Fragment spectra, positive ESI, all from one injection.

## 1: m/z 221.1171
Dominant: 161.096 [C11H13O+ (loss of C2H4O2)]
Intermediate: 83.049 [C5H7O+ (loss of C8H10O2)] 85.028 [C4H5O2+ (loss of C9H12O)] 137.096 [C9H13O+ (loss of C4H4O2)] 165.054 [C9H9O3+ (loss of C4H8)] 203.107 [C13H15O2+ (loss of H2O)] 221.116 [C13H17O3+ precursor]
Minor: 137.059 139.074 163.075 [C10H11O2+ (loss of C3H6O)] 165.090 175.113 179.106 215.048
Assignment: Ion formula C13H17O3+; adduct and structure open. RT = 9.8 min

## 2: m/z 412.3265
Dominant: 59.049 [C3H7O+] 117.091 [C6H13O2+]
Minor: 57.033 [C3H5O+] 68.074 73.899 115.039 117.954 142.163 156.886 158.189 [C10H24N+] 175.132 [C9H19O3+] 203.047 212.984 224.863 350.341 371.192
Assignment: C20H46NO7+; most likely C20H42O7 as [M+NH4]+. No structure assigned. Class: Organooxygen compounds. RT = 9.9 min.
Chance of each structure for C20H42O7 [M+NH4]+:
  CCOC(C)COC(C)COC(C)COC(C)COC(C)COC(C)CO (0.24)
  CCOCC(C)OCC(C)OCC(C)OCC(C)OCC(C)OCC(C)O (0.20)
  not listed (0.56)

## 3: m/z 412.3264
Dominant: 59.049 [C3H7O+] 117.091 [C6H13O2+]
Intermediate: 175.133 [C9H19O3+]
Minor: 71.973 74.048 154.866 188.094 254.758 264.843 308.064 327.107
Assignment: C20H46NO7+; most likely C20H42O7 as [M+NH4]+. No structure assigned. Class: Organooxygen compounds. RT = 9.9 min.
Chance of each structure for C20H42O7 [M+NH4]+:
  CCOC(C)COC(C)COC(C)COC(C)COC(C)COC(C)CO (0.24)
  CCOCC(C)OCC(C)OCC(C)OCC(C)OCC(C)OCC(C)O (0.20)
  not listed (0.56)

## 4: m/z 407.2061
Dominant: 109.101 [C8H13+] 389.196 [C22H29O6+ (loss of H2O)]
Intermediate: 319.190 [C19H27O4+ (loss of C3H4O3)] 343.190 [C21H27O4+ (loss of CH2O2 + H2O)] 371.184 [C22H27O5+ (loss of 2 H2O)] 407.205 [C22H31O7+ precursor]
Minor: 101.023 [C4H5O3+] 111.044 [C6H7O2+] 121.065 [C8H9O+] 157.049 [C7H9O4+] 183.065 [C9H11O4+] 189.091 [C12H13O2+] 193.086 [C11H13O3+] 251.090 [C13H15O5+ (loss of C9H16O2)] 329.175 [C20H25O4+ (loss of C2H6O3)] 333.133 [C18H21O6+ (loss of C4H10O)] 345.205 [C21H29O4+ (loss of CH2O3)] 361.200 [C21H29O5+ (loss of CH2O2)]
Assignment: C22H31O7+; most likely C22H30O7 as [M+H]+. No structure assigned. RT = 9.9 min

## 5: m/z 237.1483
Dominant: 237.148 [C14H21O3+ precursor]
Intermediate: 159.117 [C12H15+ (loss of C2H6O3)] 181.086 [C10H13O3+ (loss of C4H8)]
Minor: 99.044 [C5H7O2+ (loss of C9H14O)] 109.065 [C7H9O+ (loss of C7H12O2)] 121.065 [C8H9O+ (loss of C6H12O2)] 135.080 [C9H11O+ (loss of C5H10O2)] 137.060 [C8H9O2+ (loss of C6H12O)] 139.075 [C8H11O2+ (loss of C6H10O)] 151.075 [C9H11O2+ (loss of C5H10O)] 153.091 [C9H13O2+ (loss of C5H8O)] 161.096 [C11H13O+ (loss of C3H8O2)] 163.075 [C10H11O2+ (loss of C4H10O)] 173.132 [C13H17+ (loss of CH2O2 + H2O)] 177.127 [C12H17O+ (loss of C2H4O2)] 191.143 [C13H19O+ (loss of CH2O2)] 201.127 [C14H17O+ (loss of 2 H2O)] 219.138 [C14H19O2+ (loss of H2O)]
Assignment: C14H21O3+; most likely C14H20O3 as [M+H]+. No structure assigned. RT = 10.1 min

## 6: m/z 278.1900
Dominant: 233.132 [C18H17+ (loss of C2H7N)] 278.190 [C20H24N+ precursor]
Intermediate: 91.054 [C7H7+ benzyl/tropylium] 105.070 [C8H9+ (loss of C12H15N)] 117.070 [C9H9+ (loss of C11H15N)] 191.086 [C15H11+ (loss of C5H13N)]
Minor: 84.081 [C5H10N+ (loss of C15H14)] 106.073 129.070 [C10H9+ (loss of C10H15N)] 155.086 [C12H11+ (loss of C8H13N)] 178.078 179.086 [C14H11+ (loss of C6H13N)] 192.089 193.101 [C15H13+ (loss of C5H11N)] 205.101 [C16H13+ from *C=C1c2ccccc2CCc2ccccc21] 207.117 [C16H15+ from *C=C1c2ccccc2CCc2ccccc21] 218.109 [C17H14+•] 234.136
Assignment: Amitriptyline, C20H23N, [M+H]+, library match (level 2). SMILES CN(C)CCC=C1c2ccccc2CCc2ccccc21. Compound class: Dibenzocycloheptenes. RT = 10.1 min

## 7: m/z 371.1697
Dominant: 193.049 [C10H9O4+ (loss of C8H18O4)] 255.086 [C12H15O6+ (loss of C6H12O2)] 295.117 [C15H19O6+ (loss of C3H8O2)]
Intermediate: 149.023 [C8H5O3+] 189.054 [C11H9O3+ (loss of C7H18O5)]
Minor: 59.049 133.028 [C8H5O2+] 207.065 [C11H11O4+ (loss of C7H16O4)] 233.080 251.091 [C13H15O5+ (loss of C5H12O3)] 309.133 [C16H21O6+ (loss of C2H6O2)]
Assignment: C18H27O8+; most likely C18H26O8 as [M+H]+. No structure assigned. Class: Benzene and substituted derivatives. RT = 10.1 min

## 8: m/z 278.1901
Dominant: 233.132 [C18H17+ (loss of C2H7N)] 278.190 [C20H24N+ precursor]
Intermediate: 91.054 [C7H7+ benzyl/tropylium] 105.070 [C8H9+ (loss of C12H15N)] 117.070 [C9H9+ (loss of C11H15N)] 191.085 [C15H11+ (loss of C5H13N)]
Minor: 84.081 [C5H10N+ (loss of C15H14)] 118.073 129.070 [C10H9+ (loss of C10H15N)] 155.085 [C12H11+ (loss of C8H13N)] 178.078 179.085 [C14H11+ (loss of C6H13N)] 192.089 193.101 [C15H13+ (loss of C5H11N)] 205.101 [C16H13+ from *C=C1c2ccccc2CCc2ccccc21] 207.117 [C16H15+ from *C=C1c2ccccc2CCc2ccccc21] 218.109 234.136
Assignment: C20H23N, seen as [M+H]+. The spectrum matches Amitriptyline, c1ccc2c(c1)C(=CCCN(C)C)c1ccccc1CC2 (MSI level 2). No standard was run, so an isomer is possible. Class: Benzenoids / Dibenzocycloheptenes. RT = 10.2 min

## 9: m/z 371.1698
Dominant: 193.049 [C10H9O4+ (loss of C8H18O4)]
Intermediate: 59.049 [C3H7O+] 149.023 [C8H5O3+] 189.055 [C11H9O3+ (loss of C7H18O5)] 255.086 [C12H15O6+ (loss of C6H12O2)] 295.118 [C15H19O6+ (loss of C3H8O2)]
Minor: 117.091 133.028 207.065 233.080 309.133 [C16H21O6+ (loss of C2H6O2)]
Assignment: C18H27O8+; most likely C18H26O8 as [M+H]+. No structure assigned. Class: Benzene and substituted derivatives. RT = 10.2 min

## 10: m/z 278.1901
Dominant: 233.132 [C18H17+ (loss of C2H7N)] 278.190 [C20H24N+ precursor]
Intermediate: 91.054 [C7H7+ benzyl/tropylium] 105.070 [C8H9+ (loss of C12H15N)] 117.070 [C9H9+ (loss of C11H15N)] 191.085 [C15H11+ (loss of C5H13N)]
Minor: 84.081 [C5H10N+ (loss of C15H14)] 129.070 [C10H9+ (loss of C10H15N)] 155.085 [C12H11+ (loss of C8H13N)] 178.078 179.086 [C14H11+ (loss of C6H13N)] 193.101 [C15H13+ (loss of C5H11N)] 204.093 205.101 [C16H13+ from *C=C1c2ccccc2CCc2ccccc21] 207.117 [C16H15+ from *C=C1c2ccccc2CCc2ccccc21] 218.109 234.136
Assignment: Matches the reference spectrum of Amitriptyline. Formula C20H23N, ion [M+H]+, structure CN(C)CCC=C1c2ccccc2CCc2ccccc21. RT = 10.3 min

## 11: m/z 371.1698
Dominant: 193.049 [C10H9O4+ (loss of C8H18O4)]
Intermediate: 59.049 [C3H7O+] 149.023 [C8H5O3+] 189.054 [C11H9O3+ (loss of C7H18O5)] 255.086 [C12H15O6+ (loss of C6H12O2)] 295.117 [C15H19O6+ (loss of C3H8O2)]
Minor: 117.090 133.028 [C8H5O2+] 207.064 233.079 309.133 [C16H21O6+ (loss of C2H6O2)]
Assignment: C18H27O8+; most likely C18H26O8 as [M+H]+. No structure assigned. Class: Benzene and substituted derivatives. RT = 10.3 min

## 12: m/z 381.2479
Dominant: 59.049 [C3H7O+] 131.070 [C6H11O3+]
Intermediate: 103.075 [C5H11O2+]
Minor: 60.982 85.064 117.090 [C6H13O2+] 151.075
Assignment: C18H37O8+; most likely C18H36O8 as [M+H]+. No structure assigned. Class: Organooxygen compounds. RT = 10.3 min.
Chance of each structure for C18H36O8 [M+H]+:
  CC(O)COC(C)COC(C)COC(C)COC(C)COC(C)C(=O)O (in silico) (0.18)
  CC(O)COC(C)COC(C)COC(C)C(=O)OC(C)COC(C)CO (0.05)
  CC(O)COC(C)COC(C)COC(C)COC(C)COCCC(=O)O (0.03)
  not listed (0.74)

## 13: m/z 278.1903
Dominant: 233.132 [C18H17+ (loss of C2H7N)] 278.190 [C20H24N+ precursor]
Intermediate: 91.054 [C7H7+ benzyl/tropylium] 105.069 [C8H9+ (loss of C12H15N)] 117.070 [C9H9+ (loss of C11H15N)] 191.085 [C15H11+ (loss of C5H13N)]
Minor: 84.080 [C5H10N+ (loss of C15H14)] 129.069 [C10H9+ (loss of C10H15N)] 155.085 [C12H11+ (loss of C8H13N)] 166.087 178.078 179.085 [C14H11+ (loss of C6H13N)] 193.101 [C15H13+ (loss of C5H11N)] 204.093 205.101 [C16H13+ from *C=C1c2ccccc2CCc2ccccc21] 207.116 [C16H15+ from *C=C1c2ccccc2CCc2ccccc21] 218.108 222.148
Assignment: [M+H]+, C20H23N, CN(C)CCC=C1c2ccccc2CCc2ccccc21, Amitriptyline [level 2] A positional isomer or stereoisomer could give the same spectrum. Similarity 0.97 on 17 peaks. RT = 10.4 min

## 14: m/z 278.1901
Dominant: 233.132 [C18H17+ (loss of C2H7N)] 278.190 [C20H24N+ precursor]
Intermediate: 91.052 105.068 117.068 191.085 [C15H11+ (loss of C5H13N)]
Minor: 84.079 91.058 105.075 155.085 [C12H11+ (loss of C8H13N)] 166.084 178.076 179.085 [C14H11+ (loss of C6H13N)] 193.100 205.101 [C16H13+ (loss of C4H11N)] 207.117 218.108 222.148
Assignment: Ion formula C20H24N+; adduct and structure open. Class: Dibenzocycloheptenes. RT = 10.4 min

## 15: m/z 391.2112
Dominant: 109.101 [C8H13+] 149.023 [C8H5O3+] 391.211 [C22H31O6+ precursor]
Intermediate: 291.195 [C18H27O3+ (loss of C4H4O3)] 355.190 [C22H27O4+ (loss of 2 H2O)] 373.200 [C22H29O5+ (loss of H2O)]
Minor: 95.049 [C6H7O+] 123.044 [C7H7O2+] 149.059 [C9H9O2+] 153.090 [C9H13O2+] 167.071 [C9H11O3+] 175.075 [C11H11O2+] 289.180 [C18H25O3+ (loss of C4H6O3)] 317.174 [C19H25O4+ (loss of C3H6O2)] 319.190 [C19H27O4+ (loss of C3H4O2)] 327.194 [C21H27O3+ (loss of CH2O2 + H2O)] 329.174 [C20H25O4+ (loss of C2H6O2)] 345.205 [C21H29O4+ (loss of CH2O2)]
Assignment: Ion formula C22H31O6+; adduct and structure open. RT = 10.5 min

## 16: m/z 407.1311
Dominant: 349.126 [C16H22NaO7+ (loss of C2H2O2)] 407.131 [C18H24NaO9+ precursor]
Intermediate: 291.047 [C12H12NaO7+ (loss of C6H12O2)]
Minor: 56.012 66.073 68.920 96.995 133.101 185.020 186.221 195.136 246.063 316.867 389.152
Assignment: C18H24NaO9+; most likely C18H24O9 as [M+Na]+. No structure assigned. Class: Benzene and substituted derivatives. RT = 10.5 min

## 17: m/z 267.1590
Dominant: 151.075 [C9H11O2+ (loss of C6H12O2)] 193.086 [C11H13O3+ (loss of C4H10O)]
Intermediate: 189.127 [C13H17O+ (loss of C2H6O3)] 211.096 [C11H15O4+ (loss of C4H8)] 249.148 [C15H21O3+ (loss of H2O)] 267.157 [C15H23O4+ precursor]
Minor: 81.070 121.101 123.079 [C8H11O+ (loss of C7H12O3)] 135.117 147.117 165.091 167.070 181.086 [C10H13O3+ (loss of C5H10O)] 183.102 [C10H15O3+ (loss of C5H8O)] 203.144 207.138 [C13H19O2+ (loss of C2H4O2)] 231.138 [C15H19O2+ (loss of 2 H2O)]
Assignment: Ion formula C15H23O4+; adduct and structure open. RT = 10.5 min

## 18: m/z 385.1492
Dominant: 149.023 [C8H5O3+] 269.065 [C12H13O7+ (loss of C6H12O2)]
Intermediate: 59.049 [C3H7O+] 189.054 [C11H9O3+ (loss of C7H16O6)] 193.049 [C10H9O4+ (loss of C8H16O5)] 309.097 [C15H17O7+ (loss of C3H8O2)]
Minor: 103.039 [C4H7O3+] 117.090 167.033 207.064 [C11H11O4+ (loss of C7H14O5)] 233.078
Assignment: C18H25O9+; most likely C18H24O9 as [M+H]+. No structure assigned. Class: Benzene and substituted derivatives. RT = 10.5 min

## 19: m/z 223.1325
Dominant: 165.091 [C10H13O2+ (loss of C3H6O)]
Intermediate: 223.132 [C13H19O3+ precursor]
Minor: 123.081 137.096 139.075 147.081 163.112 177.127 181.122 205.122 [C13H17O2+ (loss of H2O)] 217.063
Assignment: C13H19O3+; most likely C13H18O3 as [M+H]+. No structure assigned. RT = 10.6 min.
Chance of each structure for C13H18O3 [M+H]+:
  2,5,7,8-tetramethyl-3,4-dihydrochromene-2,6-diol, Cc1c(C)c2c(c(C)c1O)CCC(C)(O)O2 (0.10)
  not listed (0.90)

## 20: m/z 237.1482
Dominant: 237.147 [C14H21O3+ precursor]
Intermediate: 83.049 [C5H7O+ (loss of C9H14O2)] 191.143 [C13H19O+ (loss of CH2O2)]
Minor: 107.085 [C8H11+ (loss of C6H10O3)] 139.075 [C8H11O2+ (loss of C6H10O)] 149.096 [C10H13O+ (loss of C4H8O2)] 153.091 [C9H13O2+ (loss of C5H8O)] 159.116 [C12H15+ (loss of C2H6O3)] 163.075 [C10H11O2+ (loss of C4H10O)] 167.106 [C10H15O2+ (loss of C4H6O)] 173.132 [C13H17+ (loss of CH2O2 + H2O)] 177.090 [C11H13O2+ (loss of C3H8O)] 177.127 [C12H17O+ (loss of C2H4O2)] 179.106 [C11H15O2+ (loss of C3H6O)] 181.086 [C10H13O3+ (loss of C4H8)] 193.049 195.137 [C12H19O2+ (loss of C2H2O)] 219.138 [C14H19O2+ (loss of H2O)]
Assignment: Ion formula C14H21O3+; adduct and structure open. RT = 10.6 min

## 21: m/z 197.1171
Dominant: 179.106 [C11H15O2+ (loss of H2O)] 197.116 [C11H17O3+ precursor]
Intermediate: 107.085 [C8H11+ (loss of C3H6O3)] 133.101 [C10H13+ (loss of CH2O2 + H2O)] 135.117 [C10H15+ (loss of CH2O3)] 161.096 [C11H13O+ (loss of 2 H2O)]
Minor: 93.069 [C7H9+ (loss of C4H8O3)] 119.085 [C9H11+ (loss of C2H6O3)] 121.064 [C8H9O+ (loss of C3H8O2)] 137.059 [C8H9O2+ (loss of C3H8O)] 137.096 [C9H13O+ (loss of C2H4O2)] 151.111 [C10H15O+ (loss of CH2O2)] 155.084 169.100 182.107 185.037 187.054 191.049
Assignment: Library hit: Loliolide; C11H16O3; [M+H]+; CC1(C)CC(O)CC2(C)OC(=O)C=C12. (Organoheterocyclic compounds / Benzofurans). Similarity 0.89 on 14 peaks. RT = 10.6 min

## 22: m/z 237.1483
Dominant: 237.147 [C14H21O3+ precursor]
Intermediate: 83.049 [C5H7O+ (loss of C9H14O2)] 191.143 [C13H19O+ (loss of CH2O2)]
Minor: 107.086 [C8H11+ (loss of C6H10O3)] 135.080 [C9H11O+ (loss of C5H10O2)] 139.076 [C8H11O2+ (loss of C6H10O)] 153.091 [C9H13O2+ (loss of C5H8O)] 159.116 [C12H15+ (loss of C2H6O3)] 163.075 [C10H11O2+ (loss of C4H10O)] 163.111 [C11H15O+ (loss of C3H6O2)] 173.132 [C13H17+ (loss of CH2O2 + H2O)] 177.127 [C12H17O+ (loss of C2H4O2)] 181.087 191.117 195.138 [C12H19O2+ (loss of C2H2O)] 209.095 213.922 219.138 [C14H19O2+ (loss of H2O)]
Assignment: Ion formula C14H21O3+; adduct and structure open. RT = 10.6 min

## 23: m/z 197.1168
Dominant: 179.107 [C11H15O2+ (loss of H2O)] 197.117 [C11H17O3+ precursor]
Intermediate: 107.085 [C8H11+ (loss of C3H6O3)] 133.101 [C10H13+ (loss of CH2O2 + H2O)] 135.117 [C10H15+ (loss of CH2O3)] 161.096 [C11H13O+ (loss of 2 H2O)]
Minor: 93.070 [C7H9+ (loss of C4H8O3)] 109.101 [C8H13+ (loss of C3H4O3)] 119.085 [C9H11+ (loss of C2H6O3)] 121.065 [C8H9O+ (loss of C3H8O2)] 137.059 [C8H9O2+ (loss of C3H8O)] 137.096 [C9H13O+ (loss of C2H4O2)] 151.111 [C10H15O+ (loss of CH2O2)] 169.101 182.108 185.038 187.054 191.049
Assignment: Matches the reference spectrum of Loliolide. Formula C11H16O3, ion [M+H]+, structure CC1(C)CC(O)CC2(C)OC(=O)C=C12. Isomers are not excluded. (Benzofurans). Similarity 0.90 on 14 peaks. RT = 10.6 min

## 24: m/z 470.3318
Dominant: 117.054 [C5H9O3+]
Intermediate: 59.049 [C3H7O+]
Minor: 77.023 77.059 [C3H9O2+] 117.090 [C6H13O2+] 170.941 172.913 231.088 253.939 405.918
Assignment: C22H48NO9+; most likely C22H44O9 as [M+NH4]+. No structure assigned. RT = 10.8 min

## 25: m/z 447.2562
Dominant: 447.256 [C20H40NaO9+ precursor]
Intermediate: 389.251 [C18H38NaO7+ (loss of C2H2O2)]
Minor: 100.076 117.102 129.102 226.143 243.170 273.168 [C12H26NaO5+ (loss of C8H14O4)] 309.217 311.233 313.164 331.209 [C15H32NaO6+ (loss of C5H8O3)] 371.204 [C17H32NaO7+ (loss of C3H8O2)] 379.295 390.255
Assignment: C20H40NaO9+; most likely C20H40O9 as [M+Na]+. No structure assigned. RT = 10.8 min.
Chance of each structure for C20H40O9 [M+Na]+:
  CC(O)COC(C)COC(C)COC(C)COC(C)COC(C)COCC(=O)O (in silico) (0.05)
  CC(CO)OCC(C)OCC(C)OCC(C)OCC(C)OCC(C)OCC(=O)O (in silico) (0.05)
  O=C(O)COCCCOCCCOCCCOCCCOCCCOCCCO (in silico) (0.03)
  not listed (0.87)

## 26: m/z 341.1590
Dominant: 193.050 [C10H9O4+ (loss of C7H16O3)] 253.107 [C13H17O5+ (loss of C4H8O2)] 279.123 [C15H19O5+ (loss of C2H6O2)]
Intermediate: 149.023 [C8H5O3+ (loss of C9H20O4)] 255.086 [C12H15O6+ (loss of C5H10O)]
Minor: 133.028 167.034 [C8H7O4+ (loss of C9H18O3)]
Assignment: C17H25O7+; most likely C17H24O7 as [M+H]+. No structure assigned. Class: Benzene and substituted derivatives. RT = 10.8 min

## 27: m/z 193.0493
Dominant: 149.023 [C8H5O3+ (loss of C2H4O)] 193.050 [C10H9O4+ precursor]
Minor: 155.070
Assignment: Ion formula C10H9O4+; adduct and structure open. RT = 10.9 min

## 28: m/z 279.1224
Dominant: 193.049 [C10H9O4+ (loss of C5H10O)] 279.122 [C15H19O5+ precursor]
Minor: 149.023 [C8H5O3+ (loss of C7H14O2)] 253.107 [C13H17O5+ (loss of C2H2)]
Assignment: Ion formula C15H19O5+; adduct and structure open. RT = 10.9 min

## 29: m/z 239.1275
Dominant: 179.106 [C11H15O2+ (loss of C2H4O2)]
Intermediate: 107.085 [C8H11+ (loss of C5H8O4)] 133.101 [C10H13+ (loss of C3H6O4)] 135.117 [C10H15+ (loss of C3H4O4)] 161.096 [C11H13O+ (loss of C2H6O3)]
Minor: 93.070 [C7H9+ (loss of C6H10O4)] 105.070 109.101 119.086 121.065 [C8H9O+ (loss of C5H10O3)] 123.044 137.060 137.096 [C9H13O+ (loss of C4H6O3)] 151.111 [C10H15O+ (loss of C3H4O3)] 239.127 [C13H19O4+ precursor]
Assignment: C13H19O4+; most likely C13H18O4 as [M+H]+. No structure assigned. RT = 11.0 min.
Chance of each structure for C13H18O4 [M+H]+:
  CC(=O)OC1CC(C)(C)C2=CC(=O)OC2(C)C1 (in silico) (0.17)
  CC(=O)OC1CCC2(C)OC(=O)C=C2C1(C)C (0.08)
  not listed (0.75)

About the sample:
MS platform: Q Exactive
Run type: blank
Title: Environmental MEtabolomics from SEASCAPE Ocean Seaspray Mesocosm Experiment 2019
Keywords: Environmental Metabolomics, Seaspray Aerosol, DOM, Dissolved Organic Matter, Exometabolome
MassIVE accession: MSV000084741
